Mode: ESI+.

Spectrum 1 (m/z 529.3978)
strong (>30%): 104.107 [C5H14NO+] 184.073 [C9H12O4+•]
medium (5-30%): 511.388 [C32H51N2O3+] 529.398 [C32H53N2O4+ precursor]
weak (<5%): 124.999 258.110 346.333 452.315
Annotation?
Level 4: C32H53N2O4+. Retention time: 8.0 min.

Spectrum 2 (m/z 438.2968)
strong (>30%): 266.284 [C18H36N+] 284.294 [C18H38NO+]
medium (5-30%): 364.260 [C18H39NO4P+] 420.286 [C21H43NO5P+] 438.298 [C21H45NO6P+ precursor]
weak (<5%): 155.010 [C3H8O5P+]
Identity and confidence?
Lipid LPE O-16:1 (C21H44NO6P, [M+H]+), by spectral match. Class: ether lysophosphatidylethanolamine. Retention time: 8.4 min.

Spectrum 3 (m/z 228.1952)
strong (>30%): 95.085 [C7H11+] 109.101 [C8H13+] 175.148 [C13H19+] 193.158 [C13H21O+] 210.185 [C13H24NO+] 228.195 [C13H26NO2+ precursor]
medium (5-30%): 97.101 [C7H13+] 111.080 [C7H11O+] 119.085 [C9H11+] 123.116 [C9H15+] 133.101 [C10H13+] 135.117 [C10H15+] 137.096 147.117 [C11H15+] 149.132 [C11H17+] 151.112 [C10H15O+] 151.148 [C11H19+] 211.169 [C13H23O2+]
What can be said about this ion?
Composition C13H26NO2+; not identified further. Class: Fatty Acyls. Estimated probability 1.00. Retention time: 9.7 min.

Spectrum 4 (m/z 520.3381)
strong (>30%): 104.107 [C5H14NO+] 184.073 [C5H15NO4P+]
medium (5-30%): 502.329 [C26H49NO6P+] 520.339 [C26H51NO7P+ precursor]
weak (<5%): 125.000 258.110 337.274
Identity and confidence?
lysophosphatidylcholine; LPC 18:2; C26H50NO7P; [M+H]+. The chain is known only by its carbons and double bonds. Retention time: 7.0 min.

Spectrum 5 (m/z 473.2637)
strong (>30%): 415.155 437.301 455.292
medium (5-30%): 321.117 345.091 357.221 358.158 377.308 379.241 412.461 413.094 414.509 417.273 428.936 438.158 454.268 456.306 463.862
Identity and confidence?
Unknown. Retention time: 4.1 min.

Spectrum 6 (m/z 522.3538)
strong (>30%): 104.107 [C5H14NO+] 184.073 [C5H15NO4P+]
medium (5-30%): 504.344 [C26H51NO6P+] 522.355 [C26H53NO7P+ precursor]
weak (<5%): 124.999 258.110 339.289
Best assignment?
lysophosphatidylcholine; LPC 18:1; C26H52NO7P; [M+H]+. Retention time: 8.0 min.

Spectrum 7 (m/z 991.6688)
strong (>30%): 104.107 [C5H14NO+] 184.073 [C5H15NO4P+] 496.339
medium (5-30%): 478.329
weak (<5%): 125.000 258.110 313.274 510.354
What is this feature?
Composition C48H101N2O14P2+; not identified further. Class: Glycerophospholipids. Estimated probability 0.99. Retention time: 7.6 min.

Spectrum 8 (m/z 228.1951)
strong (>30%): 95.085 [C7H11+] 109.101 [C8H13+] 175.148 [C13H19+] 193.158 [C13H21O+] 210.185 [C13H24NO+] 228.195 [C13H26NO2+ precursor]
medium (5-30%): 97.101 [C7H13+] 111.080 [C7H11O+] 119.085 [C9H11+] 123.117 [C9H15+] 133.101 [C10H13+] 135.117 [C10H15+] 137.096 147.116 [C11H15+] 149.132 [C11H17+] 151.111 [C10H15O+] 151.148 [C11H19+] 211.169 [C13H23O2+]
Best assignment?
Composition C13H26NO2+; not identified further. Class: Fatty Acyls. Estimated probability 1.00. Retention time: 10.2 min.

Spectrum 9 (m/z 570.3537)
strong (>30%): 104.107 [C5H14NO+] 184.073 [C5H15NO4P+]
medium (5-30%): 552.344 [C30H51NO6P+] 570.355 [C30H53NO7P+ precursor]
weak (<5%): 125.000 133.086 258.110 387.289
What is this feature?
Level 3: LPC 22:5 | C30H52NO7P | [M+H]+. Double-bond position and branching are not determined. Retention time: 6.9 min.

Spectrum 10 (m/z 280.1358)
strong (>30%): 165.073 [C10H13S+] 280.136 [C15H22NO2S+ precursor]
medium (5-30%): 128.107 [C7H14NO+]
weak (<5%): 129.110 146.072 166.076 193.068 [C11H13OS+]
Which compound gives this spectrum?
2-Methyl-4'-(methylthio)-2-morpholinopropiophenone, CSc1ccc(C(=O)C(C)(C)N2CCOCC2)cc1; C15H21NO2S, [M+H]+. No standard was run. Class: Benzene and substituted derivatives. Estimated probability 0.97. Retention time: 4.6 min.
Chance of each structure for C15H21NO2S [M+H]+: 2-Methyl-4'-(methylthio)-2-morpholinopropiophenone, CSc1ccc(C(=O)C(C)(C)N2CCOCC2)cc1 0.97 | not listed 0.03

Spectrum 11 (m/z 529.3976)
strong (>30%): 104.107 [C5H14NO+] 184.073 [C9H12O4+•]
medium (5-30%): 511.388 [C32H51N2O3+] 529.398 [C32H53N2O4+ precursor]
weak (<5%): 124.999 258.110 346.332 452.314
Best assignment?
Formula only (level 4): ion C32H53N2O4+; adduct uncertain. Retention time: 7.6 min.

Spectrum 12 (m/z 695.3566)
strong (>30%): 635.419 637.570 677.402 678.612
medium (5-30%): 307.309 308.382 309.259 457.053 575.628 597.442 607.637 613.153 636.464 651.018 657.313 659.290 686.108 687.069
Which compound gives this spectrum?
No confident match or formula. Retention time: 9.7 min.

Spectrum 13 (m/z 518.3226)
strong (>30%): 104.107 [C5H14NO+] 184.073 [C5H15NO4P+]
medium (5-30%): 500.313 [C26H47NO6P+] 518.324 [C26H49NO7P+ precursor]
weak (<5%): 125.000 258.110 335.257
What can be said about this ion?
[M+H]+ of LPC 18:3, C26H48NO7P (rule-based lipid annotation). Retention time: 6.0 min.

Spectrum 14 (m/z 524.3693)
strong (>30%): 104.107 [C5H14NO+] 184.073 [C5H15NO4P+]
medium (5-30%): 506.360 [C26H53NO6P+] 524.370 [C26H55NO7P+ precursor]
weak (<5%): 125.000 258.110 341.304 447.286
Which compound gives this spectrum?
[M+H]+ of LPC 18:0, C26H54NO7P (rule-based lipid annotation). Retention time: 9.2 min.

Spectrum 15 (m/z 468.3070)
strong (>30%): 104.107 [C5H14NO+] 184.073 [C5H15NO4P+]
medium (5-30%): 450.298 [C22H45NO6P+] 468.308 [C22H47NO7P+ precursor]
weak (<5%): 125.000 258.110 285.242 [C17H33O3+] 391.224
Best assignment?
Lipid: LPC 14:0 (C22H46NO7P, [M+H]+). Retention time: 6.1 min.

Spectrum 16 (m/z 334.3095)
strong (>30%): 317.283 [C22H37O+] 334.310 [C22H40NO+ precursor]
medium (5-30%): 95.085 [C7H11+] 109.101 [C8H13+] 121.101 [C9H13+] 123.117 [C9H15+] 135.117 [C10H15+] 137.132 [C10H17+] 149.132 [C11H17+] 299.273 [C22H35+]
weak (<5%): 151.148 [C11H19+] 163.148 [C12H19+] 184.169 198.185 212.200 238.216 278.247 289.289 [C21H37+]
Annotation?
Composition C22H40NO+; not identified further. Estimated probability 1.00. Retention time: 10.5 min.

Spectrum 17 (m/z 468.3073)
strong (>30%): 104.107 [C5H14NO+] 184.073 [C5H15NO4P+]
medium (5-30%): 450.297 [C22H45NO6P+] 468.308 [C22H47NO7P+ precursor]
weak (<5%): 124.999 258.110 285.242 [C17H33O3+] 391.224
Which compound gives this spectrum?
Fragments are those of a lysophosphatidylcholine. Mass fits LPC 14:0, C22H46NO7P, as [M+H]+. Retention time: 6.3 min.

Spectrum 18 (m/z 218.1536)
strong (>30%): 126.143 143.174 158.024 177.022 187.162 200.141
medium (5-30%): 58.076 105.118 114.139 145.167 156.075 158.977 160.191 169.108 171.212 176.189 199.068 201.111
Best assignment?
Unknown. Retention time: 3.5 min.

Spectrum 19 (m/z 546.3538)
strong (>30%): 104.107 [C5H14NO+] 184.073 [C5H15NO4P+]
medium (5-30%): 528.345 [C28H51NO6P+] 546.356 [C28H53NO7P+ precursor]
weak (<5%): 125.000 185.077 258.110 363.289 469.271 529.347
Identity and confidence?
Fragments are those of a lysophosphatidylcholine. Mass fits LPC 20:3, C28H52NO7P, as [M+H]+. Retention time: 7.1 min.

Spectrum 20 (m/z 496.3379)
strong (>30%): 104.107 [C5H14NO+] 184.073 [C5H15NO4P+]
medium (5-30%): 478.329 [C24H49NO6P+] 496.339 [C24H51NO7P+ precursor]
weak (<5%): 125.000 258.110 313.273 419.254
Annotation?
LPC 16:0, C24H50NO7P, [M+H]+; lysophosphatidylcholine by its class-specific fragments. Retention time: 7.6 min.

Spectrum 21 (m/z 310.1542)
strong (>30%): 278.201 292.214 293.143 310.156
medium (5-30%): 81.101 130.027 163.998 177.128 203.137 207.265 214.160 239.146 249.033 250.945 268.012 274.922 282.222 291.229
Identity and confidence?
Not annotated. Retention time: 4.0 min.

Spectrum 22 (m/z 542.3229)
strong (>30%): 104.107 [C5H14NO+] 184.073 [C5H15NO4P+]
medium (5-30%): 524.313 [C28H47NO6P+] 542.324 [C28H49NO7P+ precursor]
weak (<5%): 125.000 258.110
Which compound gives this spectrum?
Level 3: LPC 20:5 | C28H48NO7P | [M+H]+. Retention time: 5.9 min.

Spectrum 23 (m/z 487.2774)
strong (>30%): 146.981 [C2H5NaO4P+] 341.304 [C21H41O3+] 487.279 [C23H45NaO7P+ precursor]
medium (5-30%): 443.252 [C21H41NaO6P+]
weak (<5%): 95.085 109.101 176.992 285.279 363.287
Which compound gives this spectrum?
C23H45NaO7P+; most likely C23H45O7P as [M+Na]+. No structure assigned. Class: Glycerophospholipids. Estimated probability 0.90. Retention time: 9.1 min.
Chance of each structure for C23H45O7P [M+Na]+: CCCCCCCCCCCCCCCCCC(=O)OCC(O)COP1(=O)OCCO1 (in silico) 0.19 | not listed 0.81

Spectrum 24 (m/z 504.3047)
strong (>30%): 461.263 [C21H43NaO7P+]
medium (5-30%): 341.304 [C21H41O3+] 443.252 [C21H41NaO6P+] 504.304 [C23H48NNaO7P+ precursor]
weak (<5%): 120.966 145.998 [C2H6NNaO3P+] 164.008 [C2H8NNaO4P+] 195.003 [C3H9NaO6P+] 381.297 [C21H42NaO4+]
Annotation?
Lipid LPE 18:0 (C23H48NO7P, [M+Na]+), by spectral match. (lysophosphatidylethanolamine). Retention time: 9.4 min.

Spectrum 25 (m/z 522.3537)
strong (>30%): 104.107 [C5H14NO+] 184.073 [C5H15NO4P+]
medium (5-30%): 504.344 [C26H51NO6P+] 522.355 [C26H53NO7P+ precursor]
weak (<5%): 124.999 258.110 339.289 445.270
What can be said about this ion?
Lipid: LPC 18:1 (C26H52NO7P, [M+H]+). Double-bond position and branching are not determined. Retention time: 7.7 min.

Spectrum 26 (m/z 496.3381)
strong (>30%): 104.107 [C5H14NO+] 184.073 [C5H15NO4P+]
medium (5-30%): 478.329 [C24H49NO6P+] 496.340 [C24H51NO7P+ precursor]
weak (<5%): 125.000 258.110 313.274 419.254
Best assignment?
LPC 16:0, C24H50NO7P, [M+H]+; lysophosphatidylcholine by its class-specific fragments. Retention time: 7.8 min.

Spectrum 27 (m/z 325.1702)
strong (>30%): 325.171 [C20H22FN2O+ precursor]
medium (5-30%): 109.045 [C7H6F+ fluorobenzyl] 262.102 [C18H13FN+]
weak (<5%): 116.049 156.081 166.065 234.071 250.103 [C17H13FN+] 280.113 [C18H15FNO+] 307.160 [C20H20FN2+]
Identity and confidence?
[M+H]+, C20H21FN2O, CN(C)CCCC1(c2ccc(F)cc2)OCc2cc(C#N)ccc21, Citalopram [level 2]. (Benzenoids > Benzene and substituted derivatives). Retention time: 3.1 min.

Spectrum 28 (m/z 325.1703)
strong (>30%): 325.171 [C20H22FN2O+ precursor]
medium (5-30%): 109.045 [C7H6F+ fluorobenzyl] 262.102 [C18H13FN+]
weak (<5%): 116.049 [C8H6N+] 156.080 [C11H10N+] 166.065 234.071 280.113 [C18H15FNO+] 307.160 [C20H20FN2+]
Which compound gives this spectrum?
Putatively Citalopram (C20H21FN2O, [M+H]+): CN(C)CCCC1(c2ccc(F)cc2)OCc2cc(C#N)ccc21. (Benzenoids / Benzene and substituted derivatives). Retention time: 3.2 min.

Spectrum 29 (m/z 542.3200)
strong (>30%): 146.982 [C2H5NaO4P+] 337.274 [C21H37O3+] 483.247 [C23H41NaO7P+]
medium (5-30%): 359.255 [C21H36NaO3+] 542.321 [C26H50NNaO7P+ precursor]
weak (<5%): 104.107
Annotation?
C26H50NNaO7P+; most likely C26H50NO7P as [M+Na]+. No structure assigned. Class: Glycerophospholipids. Estimated probability 0.96. Retention time: 6.6 min.

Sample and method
Source: Homo sapiens
Acquired on: LTQ Velos ETD
Method: LC-MS/MS lipidomics positive mode
Clinical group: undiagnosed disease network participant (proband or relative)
Material: blood plasma
Title: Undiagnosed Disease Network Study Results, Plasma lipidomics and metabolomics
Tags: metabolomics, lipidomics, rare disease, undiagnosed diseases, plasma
